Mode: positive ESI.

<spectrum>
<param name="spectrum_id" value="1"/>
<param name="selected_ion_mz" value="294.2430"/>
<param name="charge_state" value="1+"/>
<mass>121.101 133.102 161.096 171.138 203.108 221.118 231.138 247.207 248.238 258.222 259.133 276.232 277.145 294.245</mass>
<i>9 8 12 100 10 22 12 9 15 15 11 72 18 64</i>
<annotation>"C9H13+" "C10H13+" "C11H13O+" "C10H19O2+" "" "" "" "C17H27O+" "C17H30N+" "C18H28N+" "" "C18H30NO+" "" "C18H32NO2+ (precursor)"</annotation>
</spectrum>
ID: Ion formula C18H32NO2+; adduct and structure open. Estimated probability 0.98. It comes off at 7.7 min.

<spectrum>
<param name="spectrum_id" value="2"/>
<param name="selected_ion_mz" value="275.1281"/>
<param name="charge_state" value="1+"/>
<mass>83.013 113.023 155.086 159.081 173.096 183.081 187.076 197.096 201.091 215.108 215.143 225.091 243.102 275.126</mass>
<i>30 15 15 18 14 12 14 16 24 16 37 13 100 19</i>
<annotation>"C4H3O2+" "C5H5O3+" "C12H11+" "C11H11O+" "C12H13O+" "C13H11O+" "C12H11O2+" "C14H13O+" "C13H13O2+" "C14H15O2+" "" "C15H13O2+" "C15H15O3+" "C16H19O4+ (precursor)"</annotation>
</spectrum>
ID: Ion formula C16H19O4+; adduct and structure open. Estimated probability 1.00. It comes off at 7.7 min.

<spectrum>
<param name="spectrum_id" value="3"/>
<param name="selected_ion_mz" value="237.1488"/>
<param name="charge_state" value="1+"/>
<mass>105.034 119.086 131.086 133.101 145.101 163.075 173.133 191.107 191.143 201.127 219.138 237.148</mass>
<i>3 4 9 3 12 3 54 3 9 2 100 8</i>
<annotation>"C7H5O+" "C9H11+" "C10H11+" "C10H13+" "C11H13+" "C10H11O2+" "C13H17+" "C12H15O2+" "C13H19O+" "C14H17O+" "C14H19O2+" "C14H21O3+ (precursor)"</annotation>
</spectrum>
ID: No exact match. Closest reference: 9a-hydroxy-3,4a,5-trimethyl-5,6,7,8,8a,9-hexahydro-4H-benzo[f][1]benzofuran-2-one, CC1=C2CC3(C)C(C)CCCC3CC2(O)OC1=O ([M+H]+ 251.1642), shifted by -14.0157 (-CH2). Likely C14H20O3, observed as [M+H]+. The link is tentative. It comes off at 7.7 min.

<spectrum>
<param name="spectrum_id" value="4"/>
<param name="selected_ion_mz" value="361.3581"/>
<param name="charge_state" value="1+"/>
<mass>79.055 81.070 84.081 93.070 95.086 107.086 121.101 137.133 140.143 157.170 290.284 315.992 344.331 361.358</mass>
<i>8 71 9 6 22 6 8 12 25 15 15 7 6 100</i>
<annotation>"C6H7+" "C6H9+" "C5H10N+" "C7H9+" "C7H11+" "C8H11+" "C9H13+" "C10H17+" "C9H18N+" "C9H21N2+" "C20H36N+" "" "C24H42N+" "C24H45N2+ (precursor)"</annotation>
</spectrum>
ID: C24H45N2+; most likely C24H44N2 as [M+H]+. No structure assigned. Estimated probability 0.94. It comes off at 7.8 min.
Candidates for C24H44N2 [M+H]+, with the chance of each: CC(C)=CCCC(C)=CCCC(C)=CCN(CC=C(C)C)CCCCN (in silico): 0.21; none of these: 0.79

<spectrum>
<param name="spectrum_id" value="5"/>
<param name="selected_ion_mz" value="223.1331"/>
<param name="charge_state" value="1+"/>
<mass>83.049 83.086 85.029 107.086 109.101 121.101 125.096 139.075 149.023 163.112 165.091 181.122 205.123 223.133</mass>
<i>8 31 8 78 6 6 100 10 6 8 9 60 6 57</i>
<annotation>"C5H7O+" "C6H11+" "C4H5O2+" "C8H11+" "C8H13+" "C9H13+" "C8H13O+" "C8H11O2+" "" "C11H15O+" "C10H13O2+" "C11H17O2+" "C13H17O2+" "C13H19O3+ (precursor)"</annotation>
</spectrum>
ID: Ion formula C13H19O3+; adduct and structure open. Estimated probability 1.00. It comes off at 7.8 min.

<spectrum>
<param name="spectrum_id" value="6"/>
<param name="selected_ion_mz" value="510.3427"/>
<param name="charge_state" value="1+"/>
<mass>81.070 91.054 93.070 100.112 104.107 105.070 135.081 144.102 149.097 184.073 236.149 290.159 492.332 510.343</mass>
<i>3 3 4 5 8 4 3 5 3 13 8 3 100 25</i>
<annotation>"" "" "" "C6H14N+" "C5H14NO+" "" "" "C7H14NO2+" "" "C9H12O4+•" "C10H22NO5+" "" "C28H46NO6+" "C28H48NO7+ (precursor)"</annotation>
</spectrum>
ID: C28H48NO7+; most likely C28H47NO7 as [M+H]+. No structure assigned. Estimated probability 0.86. It comes off at 7.9 min.

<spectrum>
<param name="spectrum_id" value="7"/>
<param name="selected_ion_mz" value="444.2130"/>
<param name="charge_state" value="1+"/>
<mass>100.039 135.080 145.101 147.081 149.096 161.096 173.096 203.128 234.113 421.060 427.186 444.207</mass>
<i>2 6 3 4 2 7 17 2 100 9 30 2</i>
<annotation>"" "C9H11O+" "" "C10H11O+" "" "C11H13O+" "C12H13O+" "" "C13H16NO3+" "" "C23H27N2O6+" ""</annotation>
</spectrum>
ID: Ion formula C23H30N3O6+; adduct and structure open. Likely class: Benzene and substituted derivatives. Estimated probability 1.00. It comes off at 7.9 min.

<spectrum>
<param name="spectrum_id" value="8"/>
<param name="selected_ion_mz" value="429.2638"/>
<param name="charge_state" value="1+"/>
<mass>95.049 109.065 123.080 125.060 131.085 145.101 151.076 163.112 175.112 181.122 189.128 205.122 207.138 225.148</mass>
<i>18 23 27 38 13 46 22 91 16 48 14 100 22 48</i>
<annotation>"C6H7O+" "C7H9O+" "C8H11O+" "C7H9O2+" "C10H11+" "C11H13+" "C9H11O2+" "C11H15O+" "C12H15O+" "C11H17O2+" "C13H17O+" "C13H17O2+" "C13H19O2+" "C13H21O3+"</annotation>
</spectrum>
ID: Tentative composition C26H37O5+. Estimated probability 0.65. It comes off at 8.0 min.

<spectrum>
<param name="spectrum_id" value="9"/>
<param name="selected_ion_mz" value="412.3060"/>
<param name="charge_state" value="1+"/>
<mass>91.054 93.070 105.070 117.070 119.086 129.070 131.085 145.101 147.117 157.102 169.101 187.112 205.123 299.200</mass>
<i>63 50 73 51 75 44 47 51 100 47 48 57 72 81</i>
<annotation>"C7H7+" "C7H9+" "C8H9+" "C9H9+" "C9H11+" "C10H9+" "C10H11+" "C11H13+" "C11H15+" "C12H13+" "C13H13+" "C13H15O+" "C13H17O2+" "C20H27O2+"</annotation>
</spectrum>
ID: C23H42NO5+; most likely C23H38O5 as [M+NH4]+. No structure assigned. Estimated probability 0.95. It comes off at 8.0 min.

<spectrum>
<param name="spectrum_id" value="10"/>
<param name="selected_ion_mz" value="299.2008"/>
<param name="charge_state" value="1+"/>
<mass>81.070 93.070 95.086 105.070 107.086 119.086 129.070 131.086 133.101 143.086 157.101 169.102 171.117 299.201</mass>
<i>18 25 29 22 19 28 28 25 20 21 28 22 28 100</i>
<annotation>"C6H9+" "C7H9+" "C7H11+" "C8H9+" "C8H11+" "C9H11+" "C10H9+" "C10H11+" "C10H13+" "C11H11+" "C12H13+" "C13H13+" "C13H15+" "C20H27O2+ (precursor)"</annotation>
</spectrum>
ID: Ion formula C20H27O2+; adduct and structure open. Estimated probability 1.00. It comes off at 8.0 min.

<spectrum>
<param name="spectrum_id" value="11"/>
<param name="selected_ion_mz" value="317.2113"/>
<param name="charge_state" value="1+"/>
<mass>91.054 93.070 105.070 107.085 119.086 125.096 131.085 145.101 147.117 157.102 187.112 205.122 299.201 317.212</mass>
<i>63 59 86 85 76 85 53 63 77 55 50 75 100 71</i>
<annotation>"C7H7+" "C7H9+" "C8H9+" "C8H11+" "C9H11+" "C8H13O+" "C10H11+" "C11H13+" "C11H15+" "C12H13+" "C13H15O+" "C13H17O2+" "C20H27O2+" "C20H29O3+ (precursor)"</annotation>
</spectrum>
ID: Ion formula C20H29O3+; adduct and structure open. Estimated probability 1.00. It comes off at 8.0 min.

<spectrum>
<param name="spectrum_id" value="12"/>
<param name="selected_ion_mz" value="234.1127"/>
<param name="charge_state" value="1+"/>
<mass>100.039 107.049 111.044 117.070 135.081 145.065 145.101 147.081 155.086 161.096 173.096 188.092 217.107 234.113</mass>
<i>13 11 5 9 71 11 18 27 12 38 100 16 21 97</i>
<annotation>"C4H6NO2+" "C7H7O+" "C6H7O2+" "C9H9+" "C9H11O+" "C10H9O+" "C11H13+" "C10H11O+" "C12H11+" "C11H13O+" "C12H13O+" "" "" "C13H16NO3+ (precursor)"</annotation>
</spectrum>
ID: Ion formula C13H16NO3+; adduct and structure open. Likely class: Phenol ethers. Estimated probability 1.00. It comes off at 8.0 min.

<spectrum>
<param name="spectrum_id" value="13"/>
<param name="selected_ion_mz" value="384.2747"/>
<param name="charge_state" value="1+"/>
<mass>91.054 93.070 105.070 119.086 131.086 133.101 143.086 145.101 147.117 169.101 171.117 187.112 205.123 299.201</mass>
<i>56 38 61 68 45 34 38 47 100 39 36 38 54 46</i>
<annotation>"C7H7+" "C7H9+" "C8H9+" "C9H11+" "C10H11+" "C10H13+" "C11H11+" "C11H13+" "C11H15+" "C13H13+" "C13H15+" "C13H15O+" "C13H17O2+" "C20H27O2+"</annotation>
</spectrum>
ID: Ion formula C21H38NO5+; adduct and structure open. Estimated probability 1.00. It comes off at 8.0 min.

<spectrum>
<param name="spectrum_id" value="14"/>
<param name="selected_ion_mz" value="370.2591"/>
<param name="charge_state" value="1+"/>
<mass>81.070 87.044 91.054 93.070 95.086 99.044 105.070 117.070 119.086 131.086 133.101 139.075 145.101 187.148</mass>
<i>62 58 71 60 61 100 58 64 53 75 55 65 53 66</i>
<annotation>"C6H9+" "C4H7O2+" "C7H7+" "C7H9+" "C7H11+" "C5H7O2+" "C8H9+" "C9H9+" "C9H11+" "C10H11+" "C10H13+" "C8H11O2+" "C11H13+" "C14H19+"</annotation>
</spectrum>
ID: C20H36NO5+; most likely C20H32O5 as [M+NH4]+. No structure assigned. Estimated probability 0.96. It comes off at 8.0 min.

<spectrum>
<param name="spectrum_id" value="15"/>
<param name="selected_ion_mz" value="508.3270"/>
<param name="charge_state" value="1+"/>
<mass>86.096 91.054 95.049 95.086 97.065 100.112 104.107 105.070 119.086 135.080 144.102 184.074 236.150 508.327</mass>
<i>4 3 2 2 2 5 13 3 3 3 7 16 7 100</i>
<annotation>"C5H12N+" "C7H7+" "C6H7O+" "C7H11+" "C6H9O+" "C6H14N+" "C5H14NO+" "C8H9+" "C9H11+" "C9H11O+" "C7H14NO2+" "C9H12O4+•" "C10H22NO5+" "C28H46NO7+ (precursor)"</annotation>
</spectrum>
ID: Level 4: C28H46NO7+. It comes off at 8.0 min.

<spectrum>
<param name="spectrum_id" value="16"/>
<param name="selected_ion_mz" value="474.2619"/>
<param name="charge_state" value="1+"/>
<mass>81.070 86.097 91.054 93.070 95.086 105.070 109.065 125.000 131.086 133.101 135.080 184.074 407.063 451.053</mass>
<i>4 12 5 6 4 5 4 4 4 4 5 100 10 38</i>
<annotation>"C6H9+" "C5H12N+" "C7H7+" "C7H9+" "" "C8H9+" "C7H9O+" "C2H6O4P+" "C10H11+" "C10H13+" "C9H11O+" "C5H15NO4P+" "" ""</annotation>
</spectrum>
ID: Level 3: LPC 15:4 | C23H40NO7P | [M+H]+. It comes off at 8.1 min.

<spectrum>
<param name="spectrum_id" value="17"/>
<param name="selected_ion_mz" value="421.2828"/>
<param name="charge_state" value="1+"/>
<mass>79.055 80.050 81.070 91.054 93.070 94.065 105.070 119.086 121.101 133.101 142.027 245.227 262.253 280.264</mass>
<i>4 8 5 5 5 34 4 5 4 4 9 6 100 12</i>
<annotation>"C6H7+" "C5H6N+" "C6H9+" "C7H7+" "C7H9+" "C6H8N+" "C8H9+" "C9H11+" "C9H13+" "C10H13+" "C2H9NO4P+" "C18H29+" "C18H32N+" "C18H34NO+"</annotation>
</spectrum>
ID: C20H42N2O5P+; most likely C20H41N2O5P as [M+H]+. No structure assigned. Likely class: Organic phosphoric acids and derivatives. Estimated probability 0.98. It comes off at 8.1 min.
Candidates for C20H41N2O5P [M+H]+, with the chance of each: CCCCCCCCCC=CCCC=CC(O)C(N)COP(=O)(O)OCCN (in silico): 0.16; none of these: 0.84

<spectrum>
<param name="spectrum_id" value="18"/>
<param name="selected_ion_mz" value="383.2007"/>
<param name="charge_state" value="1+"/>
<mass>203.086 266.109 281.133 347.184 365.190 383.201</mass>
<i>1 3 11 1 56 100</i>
<annotation>"" "" "C22H17+" "" "C27H25O+" "C27H27O2+ (precursor)"</annotation>
</spectrum>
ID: Tentative composition C27H27O2+. Estimated probability 0.59. It comes off at 8.2 min.

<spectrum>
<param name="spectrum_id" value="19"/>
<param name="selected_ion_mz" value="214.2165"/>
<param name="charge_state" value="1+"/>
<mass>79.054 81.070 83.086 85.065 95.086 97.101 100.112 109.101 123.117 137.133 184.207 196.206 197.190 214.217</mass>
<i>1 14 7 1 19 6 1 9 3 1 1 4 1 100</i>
<annotation>"" "C6H9+" "C6H11+" "" "C7H11+" "C7H13+" "C6H14N+" "C8H13+" "" "C10H17+" "" "C13H26N+" "C13H25O+" "C13H28NO+ (precursor)"</annotation>
</spectrum>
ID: C13H28NO+; most likely C13H27NO as [M+H]+. No structure assigned. Estimated probability 0.98. It comes off at 8.2 min.
Candidates for C13H27NO [M+H]+, with the chance of each: 2-aminotridec-4-en-1-ol, CCCCCCCCC=CCC(N)CO: 0.23; 13-aminotridecan-2-one, CC(=O)CCCCCCCCCCCN: 0.13; 11-(oxiran-2-yl)undecan-1-amine, NCCCCCCCCCCCC1CO1: 0.08; none of these: 0.56

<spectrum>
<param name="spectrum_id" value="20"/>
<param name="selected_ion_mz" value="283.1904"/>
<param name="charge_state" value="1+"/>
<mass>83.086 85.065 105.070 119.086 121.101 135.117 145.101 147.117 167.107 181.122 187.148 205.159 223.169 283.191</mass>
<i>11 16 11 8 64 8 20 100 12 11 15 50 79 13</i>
<annotation>"C6H11+" "C5H9O+" "C8H9+" "C9H11+" "C9H13+" "C10H15+" "C11H13+" "C11H15+" "C10H15O2+" "C11H17O2+" "C14H19+" "C14H21O+" "C14H23O2+" "C16H27O4+ (precursor)"</annotation>
</spectrum>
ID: Ion formula C16H27O4+; adduct and structure open. Estimated probability 1.00. It comes off at 8.2 min.

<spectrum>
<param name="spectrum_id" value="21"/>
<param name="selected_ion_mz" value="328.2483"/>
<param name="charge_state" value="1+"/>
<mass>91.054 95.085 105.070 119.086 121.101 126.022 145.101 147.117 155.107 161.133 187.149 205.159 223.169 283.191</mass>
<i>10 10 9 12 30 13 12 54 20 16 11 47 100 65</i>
<annotation>"C7H7+" "C7H11+" "C8H9+" "C9H11+" "C9H13+" "" "C11H13+" "C11H15+" "C9H15O2+" "C12H17+" "" "" "C14H23O2+" "C16H27O4+"</annotation>
</spectrum>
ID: C18H34NO4+; most likely C18H30O4 as [M+NH4]+. No structure assigned. Estimated probability 0.94. It comes off at 8.2 min.

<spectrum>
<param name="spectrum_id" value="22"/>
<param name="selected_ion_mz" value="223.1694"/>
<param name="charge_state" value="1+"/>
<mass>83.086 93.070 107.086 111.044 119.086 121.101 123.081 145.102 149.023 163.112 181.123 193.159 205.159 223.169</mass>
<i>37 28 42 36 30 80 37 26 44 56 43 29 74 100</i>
<annotation>"C6H11+" "C7H9+" "C8H11+" "C6H7O2+" "C9H11+" "C9H13+" "C8H11O+" "C11H13+" "" "C11H15O+" "C11H17O2+" "C13H21O+" "C14H21O+" "C14H23O2+ (precursor)"</annotation>
</spectrum>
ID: Ion formula C14H23O2+; adduct and structure open. Estimated probability 1.00. It comes off at 8.2 min.

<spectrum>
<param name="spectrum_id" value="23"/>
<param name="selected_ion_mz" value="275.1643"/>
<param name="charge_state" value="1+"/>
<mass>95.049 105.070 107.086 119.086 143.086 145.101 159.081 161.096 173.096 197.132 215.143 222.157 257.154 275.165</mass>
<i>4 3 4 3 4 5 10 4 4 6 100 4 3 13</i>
<annotation>"C6H7O+" "" "C8H11+" "" "" "C11H13+" "C11H11O+" "C11H13O+" "" "C15H17+" "C15H19O+" "" "" "C17H23O3+ (precursor)"</annotation>
</spectrum>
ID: Ion formula C17H23O3+; adduct and structure open. Estimated probability 1.00. It comes off at 8.3 min.

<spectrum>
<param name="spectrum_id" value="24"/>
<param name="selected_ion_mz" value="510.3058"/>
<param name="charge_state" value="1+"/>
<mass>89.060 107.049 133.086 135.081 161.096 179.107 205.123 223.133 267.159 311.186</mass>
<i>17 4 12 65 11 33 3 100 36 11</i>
<annotation>"" "" "" "C9H11O+" "C11H13O+" "C11H15O2+" "" "C13H19O3+" "C15H23O4+" "C17H27O5+"</annotation>
</spectrum>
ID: C27H44NO8+; most likely C27H40O8 as [M+NH4]+. No structure assigned. Likely class: Benzene and substituted derivatives. Estimated probability 0.98. It comes off at 8.3 min.
Candidates for C27H40O8 [M+NH4]+, with the chance of each: CC(C)(c1ccc(OCCOCCOCCO)cc1)c1ccc(OCCOCCOCCO)cc1: 0.25; CC(C)(c1ccc(OCCOCCO)cc1)c1ccc(OCCOCCOCCOCCO)cc1 (in silico): 0.08; CCC(c1ccc(OCCOCCOCCO)cc1)c1ccc(OCCOCCOCCO)cc1: 0.04; none of these: 0.63

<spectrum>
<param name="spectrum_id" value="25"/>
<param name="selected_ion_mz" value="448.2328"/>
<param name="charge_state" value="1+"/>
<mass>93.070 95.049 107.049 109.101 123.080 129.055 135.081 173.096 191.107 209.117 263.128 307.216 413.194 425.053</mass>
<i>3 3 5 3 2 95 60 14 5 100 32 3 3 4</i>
<annotation>"" "" "C7H7O+" "" "" "C6H9O3+" "C9H11O+" "C12H13O+" "C12H15O2+" "C12H17O3+" "C15H19O4+" "" "" ""</annotation>
</spectrum>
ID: C24H34NO7+; most likely C24H30O7 as [M+NH4]+. No structure assigned. Likely class: Benzene and substituted derivatives. Estimated probability 0.99. It comes off at 8.3 min.
Candidates for C24H30O7 [M+NH4]+, with the chance of each: C=CC(=O)OCC(O)COc1ccc(C(C)(C)c2ccc(OCC(O)CO)cc2)cc1 (in silico): 0.16; none of these: 0.84

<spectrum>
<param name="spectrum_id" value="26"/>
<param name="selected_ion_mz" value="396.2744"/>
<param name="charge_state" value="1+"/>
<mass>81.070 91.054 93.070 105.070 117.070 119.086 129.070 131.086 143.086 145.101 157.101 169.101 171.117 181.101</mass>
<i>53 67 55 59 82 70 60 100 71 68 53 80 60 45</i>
<annotation>"C6H9+" "C7H7+" "C7H9+" "C8H9+" "C9H9+" "C9H11+" "C10H9+" "C10H11+" "C11H11+" "C11H13+" "C12H13+" "C13H13+" "C13H15+" "C14H13+"</annotation>
</spectrum>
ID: Ion formula C22H38NO5+; adduct and structure open. Estimated probability 1.00. It comes off at 8.3 min.

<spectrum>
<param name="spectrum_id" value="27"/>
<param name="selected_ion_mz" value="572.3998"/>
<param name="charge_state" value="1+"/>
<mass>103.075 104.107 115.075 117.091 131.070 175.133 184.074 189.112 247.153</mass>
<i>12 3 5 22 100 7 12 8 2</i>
<annotation>"C5H11O2+" "" "C6H11O2+" "C6H13O2+" "C6H11O3+" "C9H19O3+" "C9H12O4+•" "C9H17O4+" ""</annotation>
</spectrum>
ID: C27H58NO11+; most likely C27H54O11 as [M+NH4]+. No structure assigned. Likely class: Organooxygen compounds. Estimated probability 0.98. It comes off at 8.3 min.
Candidates for C27H54O11 [M+NH4]+, with the chance of each: CC(O)COC(C)COC(C)COC(C)COC(C)COC(C)COC(C)COC(C)COC(C)C(=O)O (in silico): 0.21; CC(O)COC(C)COC(C)COC(C)C(=O)OC(C)COC(C)COC(C)COC(C)COC(C)CO: 0.06; CC(O)COC(C)COC(C)COC(C)COC(C)COC(C)COC(C)COC(C)COCCC(=O)O: 0.04; none of these: 0.69

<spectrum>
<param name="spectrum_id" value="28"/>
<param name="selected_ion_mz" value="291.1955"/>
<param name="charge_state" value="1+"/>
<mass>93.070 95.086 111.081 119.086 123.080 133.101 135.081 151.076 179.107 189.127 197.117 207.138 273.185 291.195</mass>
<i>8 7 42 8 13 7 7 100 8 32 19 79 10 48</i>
<annotation>"C7H9+" "C7H11+" "C7H11O+" "C9H11+" "C8H11O+" "C10H13+" "C9H11O+" "C9H11O2+" "C11H15O2+" "C13H17O+" "C11H17O3+" "C13H19O2+" "C18H25O2+" "C18H27O3+ (precursor)"</annotation>
</spectrum>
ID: Ion formula C18H27O3+; adduct and structure open. Estimated probability 0.99. It comes off at 8.3 min.

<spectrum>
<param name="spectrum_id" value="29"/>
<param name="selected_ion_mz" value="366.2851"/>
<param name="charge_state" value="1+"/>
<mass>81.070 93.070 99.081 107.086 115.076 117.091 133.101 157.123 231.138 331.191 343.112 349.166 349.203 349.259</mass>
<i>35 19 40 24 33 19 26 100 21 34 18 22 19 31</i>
<annotation>"C6H9+" "C7H9+" "C6H11O+" "C8H11+" "C6H11O2+" "C6H13O2+" "C10H13+" "C9H17O2+" "" "" "" "" "" "C18H37O6+"</annotation>
</spectrum>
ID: C18H40NO6+; most likely C18H36O6 as [M+NH4]+. No structure assigned. Estimated probability 0.91. It comes off at 8.3 min.

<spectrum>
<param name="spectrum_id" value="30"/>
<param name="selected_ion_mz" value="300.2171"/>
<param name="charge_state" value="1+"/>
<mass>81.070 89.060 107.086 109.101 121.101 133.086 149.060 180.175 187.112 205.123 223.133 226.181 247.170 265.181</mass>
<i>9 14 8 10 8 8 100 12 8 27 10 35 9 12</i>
<annotation>"C6H9+" "" "C8H11+" "C8H13+" "C9H13+" "" "C9H9O2+" "C12H22N+" "C13H15O+" "C13H17O2+" "C13H19O3+" "C13H24NO2+" "C16H23O2+" "C16H25O3+"</annotation>
</spectrum>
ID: Ion formula C16H30NO4+; adduct and structure open. Estimated probability 0.98. It comes off at 8.4 min.

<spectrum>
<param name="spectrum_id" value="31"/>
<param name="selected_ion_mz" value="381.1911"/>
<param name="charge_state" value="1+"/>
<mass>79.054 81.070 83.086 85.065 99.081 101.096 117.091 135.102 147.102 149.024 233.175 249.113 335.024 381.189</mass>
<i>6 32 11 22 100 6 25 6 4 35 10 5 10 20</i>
<annotation>"C6H7+" "C6H9+" "C6H11+" "C5H9O+" "C6H11O+" "C6H13O+" "C6H13O2+" "C6H15O3+" "C7H15O3+" "C8H5O3+" "C12H25O4+" "C14H17O4+" "" "C20H29O7+ (precursor)"</annotation>
</spectrum>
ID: Tentative composition C20H29O7+. Estimated probability 0.85. It comes off at 8.4 min.

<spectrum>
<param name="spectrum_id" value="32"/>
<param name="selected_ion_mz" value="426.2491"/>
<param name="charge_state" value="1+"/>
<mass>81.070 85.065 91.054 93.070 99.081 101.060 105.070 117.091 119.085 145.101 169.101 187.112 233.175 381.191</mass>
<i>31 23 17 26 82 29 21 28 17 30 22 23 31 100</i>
<annotation>"C6H9+" "C5H9O+" "C7H7+" "C7H9+" "C6H11O+" "C5H9O2+" "C8H9+" "C6H13O2+" "C9H11+" "C11H13+" "C13H13+" "C13H15O+" "C12H25O4+" "C20H29O7+"</annotation>
</spectrum>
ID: C22H36NO7+; most likely C22H32O7 as [M+NH4]+. No structure assigned. Estimated probability 0.90. It comes off at 8.4 min.
Candidates for C22H32O7 [M+NH4]+, with the chance of each: CC(=O)OC1C(O)C2C(C)C3=CC(=O)OC3(O)CC2C2(C)CCCC(C)(CO)C12: 0.20; none of these: 0.80

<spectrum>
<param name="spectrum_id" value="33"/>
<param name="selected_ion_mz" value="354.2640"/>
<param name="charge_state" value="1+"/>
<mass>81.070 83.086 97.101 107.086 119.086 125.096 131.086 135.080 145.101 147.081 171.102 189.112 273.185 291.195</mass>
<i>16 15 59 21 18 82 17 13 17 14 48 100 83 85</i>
<annotation>"C6H9+" "C6H11+" "C7H13+" "C8H11+" "C9H11+" "C8H13O+" "C10H11+" "C9H11O+" "C11H13+" "C10H11O+" "C9H15O3+" "C9H17O4+" "C18H25O2+" "C18H27O3+"</annotation>
</spectrum>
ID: C20H36NO4+; most likely C20H32O4 as [M+NH4]+. No structure assigned. Estimated probability 0.77. It comes off at 8.6 min.

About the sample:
Source given for the study: Ocean Environmental Samples
Instrument: Q Exactive
Sample metadata: method: Q Exactive
Study: 220420 EcoHABMBARI0421 EnvMetabOrbi
Accession: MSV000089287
